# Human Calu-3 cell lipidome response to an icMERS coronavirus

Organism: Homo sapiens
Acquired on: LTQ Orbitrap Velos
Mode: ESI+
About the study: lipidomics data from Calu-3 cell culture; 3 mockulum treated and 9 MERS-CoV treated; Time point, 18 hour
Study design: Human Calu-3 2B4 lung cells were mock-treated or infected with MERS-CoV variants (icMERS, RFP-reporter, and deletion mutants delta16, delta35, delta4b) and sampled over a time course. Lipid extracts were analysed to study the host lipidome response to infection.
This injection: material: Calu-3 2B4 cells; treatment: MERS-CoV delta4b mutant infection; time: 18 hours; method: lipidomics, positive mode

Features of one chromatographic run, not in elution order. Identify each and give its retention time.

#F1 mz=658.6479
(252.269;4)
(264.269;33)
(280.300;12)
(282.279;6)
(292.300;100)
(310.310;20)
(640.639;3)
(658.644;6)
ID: ceramide; Cer 44:2;O2; C44H85NO3; [M+H-H2O]+. Sum composition; the individual chains are not resolved. Elutes at 65.44 min.
Peaks:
  264.269 = C18H34N+
  280.300 = C19H38N+
  282.279 = C18H36NO+
  292.300 = C20H38N+
  310.310 = C20H40NO+
  658.644 = C44H84NO2+ (precursor)

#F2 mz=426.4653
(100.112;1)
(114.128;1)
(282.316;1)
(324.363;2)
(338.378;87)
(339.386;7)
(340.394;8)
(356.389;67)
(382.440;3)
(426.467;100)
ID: Ion formula C28H60NO+; adduct and structure open. Class: Organonitrogen compounds. Estimated probability 0.98. Elutes at 68.08 min.
Peaks:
  338.378 = C23H48N+ (loss of C5H12O)
  340.394 = C23H50N+ (loss of C5H10O)
  356.389 = C23H50NO+ (loss of C5H10)
  426.467 = C28H60NO+ (precursor)

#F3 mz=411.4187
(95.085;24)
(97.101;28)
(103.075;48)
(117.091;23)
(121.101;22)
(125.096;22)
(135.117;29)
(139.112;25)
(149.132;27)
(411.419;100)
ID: Ion formula C27H55O2+; adduct and structure open. Class: Fatty Acyls. Estimated probability 0.91. Elutes at 62.61 min.
Peaks:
  95.085 = C7H11+
  97.101 = C7H13+
  103.075 = C5H11O2+
  117.091 = C6H13O2+
  121.101 = C9H13+
  125.096 = C8H13O+
  135.117 = C10H15+
  139.112 = C9H15O+
  149.132 = C11H17+
  411.419 = C27H55O2+ (precursor)

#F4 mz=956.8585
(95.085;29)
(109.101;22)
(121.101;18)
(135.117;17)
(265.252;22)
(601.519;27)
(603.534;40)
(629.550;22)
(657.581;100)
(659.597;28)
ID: Lipid: TG 58:4 (C61H110O6, [M+NH4]+). Only the total of carbons and double bonds is known. Elutes at 72.02 min.
Peaks:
  95.085 = C7H11+
  109.101 = C8H13+
  121.101 = C9H13+
  135.117 = C10H15+
  265.252 = C18H33O+
  601.519 = C39H69O4+
  603.534 = C39H71O4+
  629.550 = C41H73O4+
  657.581 = C43H77O4+
  659.597 = C43H79O4+

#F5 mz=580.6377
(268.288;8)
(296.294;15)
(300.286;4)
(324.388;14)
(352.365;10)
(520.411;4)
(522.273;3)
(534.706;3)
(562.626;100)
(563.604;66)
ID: Ion formula C39H82NO+; adduct and structure open. Estimated probability 0.91. Elutes at 74.85 min.
Peaks:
  562.626 = C39H80N+ (loss of H2O)

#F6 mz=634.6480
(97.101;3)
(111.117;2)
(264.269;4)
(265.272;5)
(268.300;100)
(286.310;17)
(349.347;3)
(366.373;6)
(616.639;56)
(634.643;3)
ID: Ion formula C42H84NO2+; adduct and structure open. Estimated probability 1.00. Elutes at 65.42 min.
Peaks:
  268.300 = C18H38N+
  286.310 = C18H40NO+
  366.373 = C24H48NO+
  616.639 = C42H82NO+ (loss of H2O)
  634.643 = C42H84NO2+ (precursor)

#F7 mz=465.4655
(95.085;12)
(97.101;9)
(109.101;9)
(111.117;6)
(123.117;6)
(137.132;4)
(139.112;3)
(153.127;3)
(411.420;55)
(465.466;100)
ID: Ion formula probably C31H61O2+. This ion alone may not settle the call. Estimated probability 0.59. Elutes at 62.62 min.
Peaks:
  95.085 = C7H11+
  97.101 = C7H13+
  109.101 = C8H13+
  111.117 = C8H15+
  123.117 = C9H15+
  137.132 = C10H17+
  139.112 = C9H15O+
  153.127 = C10H17O+
  411.420 = C27H55O2+ (loss of C4H6)
  465.466 = C31H61O2+ (precursor)

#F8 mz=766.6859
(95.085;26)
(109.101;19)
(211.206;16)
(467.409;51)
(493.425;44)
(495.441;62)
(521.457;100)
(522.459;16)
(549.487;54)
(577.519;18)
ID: Likely formula C47H88O6 ([M+NH4]+, ion C47H92NO6+). Class: Glycerolipids. Estimated probability 1.00. Elutes at 68.52 min.
Peaks:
  95.085 = C7H11+
  109.101 = C8H13+
  211.206 = C14H27O+
  467.409 = C29H55O4+
  493.425 = C31H57O4+
  495.441 = C31H59O4+
  521.457 = C33H61O4+
  549.487 = C35H65O4+
  577.519 = C37H69O4+ (loss of C10H23NO2)

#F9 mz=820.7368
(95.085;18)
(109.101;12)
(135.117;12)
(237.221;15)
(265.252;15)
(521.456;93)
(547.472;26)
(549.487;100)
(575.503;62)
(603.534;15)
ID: Level 3: TG 48:2 | C51H94O6 | [M+NH4]+. Sum composition; the individual chains are not resolved. Elutes at 69.57 min.
Peaks:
  95.085 = C7H11+
  109.101 = C8H13+
  135.117 = C10H15+
  237.221 = C16H29O+
  265.252 = C18H33O+
  521.456 = C33H61O4+
  547.472 = C35H63O4+
  549.487 = C35H65O4+
  575.503 = C37H67O4+
  603.534 = C39H71O4+

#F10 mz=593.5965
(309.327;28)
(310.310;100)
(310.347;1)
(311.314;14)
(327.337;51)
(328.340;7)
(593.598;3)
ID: Ion formula C38H77N2O2+; adduct and structure open. Class: Fatty Acyls. Estimated probability 1.00. Elutes at 62.63 min.
Peaks:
  309.327 = C20H41N2+
  310.310 = C20H40NO+
  327.337 = C20H43N2O+
  593.598 = C38H77N2O2+ (precursor)

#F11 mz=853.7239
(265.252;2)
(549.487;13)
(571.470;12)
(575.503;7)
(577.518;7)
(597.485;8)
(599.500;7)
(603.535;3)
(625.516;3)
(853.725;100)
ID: Likely formula C53H98O6 ([M+Na]+, ion C53H98NaO6+). Class: Glycerolipids. Estimated probability 0.96. Elutes at 70.50 min.
Peaks:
  265.252 = C18H33O+
  575.503 = C37H67O4+
  597.485 = C37H66NaO4+
  599.500 = C37H68NaO4+
  603.535 = C39H71O4+
  625.516 = C39H70NaO4+
  853.725 = C53H98NaO6+ (precursor)

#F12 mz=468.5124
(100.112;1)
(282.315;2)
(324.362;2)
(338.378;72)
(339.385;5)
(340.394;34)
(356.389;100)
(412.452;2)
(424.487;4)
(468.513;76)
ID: Likely formula C31H66NO ([M]+, ion C31H66NO+). Estimated probability 0.86. Elutes at 69.95 min.
Peaks:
  338.378 = C23H48N+ (loss of C8H18O)
  340.394 = C23H50N+ (loss of C8H16O)
  356.389 = C23H50NO+ (loss of C8H16)
  424.487 = C29H62N+ (loss of C2H4O)
  468.513 = C31H66NO+ (precursor)

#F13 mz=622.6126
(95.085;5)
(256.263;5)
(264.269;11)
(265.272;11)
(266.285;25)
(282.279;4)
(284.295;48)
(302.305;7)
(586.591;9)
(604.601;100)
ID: Likely formula C40H79NO3 ([M+H]+, ion C40H80NO3+). Class: Sphingolipids. Estimated probability 0.97. Elutes at 62.55 min.
Peaks:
  95.085 = C7H11+
  256.263 = C16H34NO+
  264.269 = C18H34N+
  266.285 = C18H36N+
  284.295 = C18H38NO+
  302.305 = C18H40NO2+
  586.591 = C40H76NO+ (loss of 2 H2O)
  604.601 = C40H78NO2+ (loss of H2O)

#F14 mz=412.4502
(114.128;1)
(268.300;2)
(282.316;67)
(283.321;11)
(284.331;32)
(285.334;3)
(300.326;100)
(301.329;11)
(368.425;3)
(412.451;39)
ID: Likely formula C27H58NO ([M]+, ion C27H58NO+). Class: Organonitrogen compounds. Estimated probability 0.92. Elutes at 66.75 min.
Peaks:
  282.316 = C19H40N+ (loss of C8H18O)
  284.331 = C19H42N+ (loss of C8H16O)
  300.326 = C19H42NO+ (loss of C8H16)
  412.451 = C27H58NO+ (precursor)

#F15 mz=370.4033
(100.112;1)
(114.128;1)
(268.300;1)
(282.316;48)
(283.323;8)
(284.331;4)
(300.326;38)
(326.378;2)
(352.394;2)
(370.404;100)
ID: Ion formula C24H52NO+; adduct and structure open. Class: Organonitrogen compounds. Estimated probability 0.99. Elutes at 63.79 min.
Peaks:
  282.316 = C19H40N+ (loss of C5H12O)
  284.331 = C19H42N+ (loss of C5H10O)
  300.326 = C19H42NO+ (loss of C5H10)
  352.394 = C24H50N+ (loss of H2O)
  370.404 = C24H52NO+ (precursor)

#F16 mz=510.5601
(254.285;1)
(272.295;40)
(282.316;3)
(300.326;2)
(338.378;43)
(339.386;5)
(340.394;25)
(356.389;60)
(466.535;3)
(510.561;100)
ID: Likely formula C34H72NO ([M]+, ion C34H72NO+). Estimated probability 0.77. Elutes at 71.31 min.
Peaks:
  272.295 = C17H38NO+
  282.316 = C19H40N+
  338.378 = C23H48N+ (loss of C11H24O)
  340.394 = C23H50N+ (loss of C11H22O)
  356.389 = C23H50NO+ (loss of C11H22)
  466.535 = C32H68N+ (loss of C2H4O)
  510.561 = C34H72NO+ (precursor)
Candidates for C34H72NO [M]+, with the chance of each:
  CCCCCCCCCCCCCCCCC[N+](CCO)(CCCC)CCCCCCCCCCC (in silico) 0.14
  not listed 0.86

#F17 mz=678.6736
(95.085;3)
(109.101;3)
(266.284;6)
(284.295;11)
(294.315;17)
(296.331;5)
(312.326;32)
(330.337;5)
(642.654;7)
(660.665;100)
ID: Likely formula C44H87NO3 ([M+H]+, ion C44H88NO3+). Class: Sphingolipids. Estimated probability 0.99. Elutes at 65.99 min.
Peaks:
  266.284 = C18H36N+
  284.295 = C18H38NO+
  294.315 = C20H40N+
  296.331 = C20H42N+
  312.326 = C20H42NO+
  330.337 = C20H44NO2+
  642.654 = C44H84NO+ (loss of 2 H2O)
  660.665 = C44H86NO2+ (loss of H2O)

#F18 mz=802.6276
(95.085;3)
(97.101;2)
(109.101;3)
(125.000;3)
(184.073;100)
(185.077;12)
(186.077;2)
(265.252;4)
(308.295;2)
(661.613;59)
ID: Ion formula C45H89NO8P+; adduct and structure open. Class: Glycerophospholipids. Estimated probability 0.99. Elutes at 63.99 min.
Peaks:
  184.073 = C5H15NO4P+
  661.613 = C43H81O4+ (loss of C2H8NO4P)

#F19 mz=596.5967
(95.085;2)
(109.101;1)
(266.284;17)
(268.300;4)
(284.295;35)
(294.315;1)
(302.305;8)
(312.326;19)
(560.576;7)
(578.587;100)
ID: Lipid Cer 38:0;O2 (C38H77NO3, [M+H]+), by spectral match. Only the total of carbons and double bonds is known. (ceramide). Elutes at 62.40 min.
Peaks:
  95.085 = C7H11+
  109.101 = C8H13+
  266.284 = C18H36N+
  284.295 = C18H38NO+
  294.315 = C20H40N+
  302.305 = C18H40NO2+
  312.326 = C20H42NO+
  560.576 = C38H74NO+ (loss of 2 H2O)
  578.587 = C38H76NO2+ (loss of H2O)

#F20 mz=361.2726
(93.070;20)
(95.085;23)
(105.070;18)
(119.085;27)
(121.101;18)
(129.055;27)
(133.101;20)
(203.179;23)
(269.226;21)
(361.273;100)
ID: Ion formula C23H37O3+; adduct and structure open. Estimated probability 1.00. Elutes at 63.59 min.
Peaks:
  93.070 = C7H9+
  95.085 = C7H11+
  105.070 = C8H9+
  119.085 = C9H11+
  121.101 = C9H13+
  129.055 = C6H9O3+
  133.101 = C10H13+
  203.179 = C15H23+ (loss of C8H14O3)
  269.226 = C20H29+ (loss of C3H8O3)
  361.273 = C23H37O3+ (precursor)

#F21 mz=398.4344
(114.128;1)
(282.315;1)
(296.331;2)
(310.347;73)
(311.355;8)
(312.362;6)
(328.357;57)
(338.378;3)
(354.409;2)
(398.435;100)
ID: Ion formula C26H56NO+; adduct and structure open. Estimated probability 0.99. Elutes at 66.24 min.
Peaks:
  310.347 = C21H44N+ (loss of C5H12O)
  312.362 = C21H46N+ (loss of C5H10O)
  328.357 = C21H46NO+ (loss of C5H10)
  338.378 = C23H48N+ (loss of C3H8O)
  398.435 = C26H56NO+ (precursor)

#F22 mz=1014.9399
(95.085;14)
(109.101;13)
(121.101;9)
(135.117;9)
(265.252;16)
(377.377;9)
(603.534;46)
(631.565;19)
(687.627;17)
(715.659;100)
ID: Lipid: TG 62:3 (C65H120O6, [M+NH4]+). Elutes at 73.66 min.
Peaks:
  95.085 = C7H11+
  109.101 = C8H13+
  121.101 = C9H13+
  135.117 = C10H15+
  265.252 = C18H33O+
  377.377 = C26H49O+
  603.534 = C39H71O4+
  631.565 = C41H75O4+
  687.627 = C45H83O4+
  715.659 = C47H87O4+

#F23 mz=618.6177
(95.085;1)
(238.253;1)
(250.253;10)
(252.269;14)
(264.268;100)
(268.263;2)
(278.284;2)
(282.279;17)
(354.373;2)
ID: Level 3: Cer 18:1;O2/23:0 | C41H81NO3 | [M+H-H2O]+. Elutes at 64.72 min.
Peaks:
  250.253 = C17H32N+
  252.269 = C17H34N+
  264.268 = C18H34N+
  282.279 = C18H36NO+
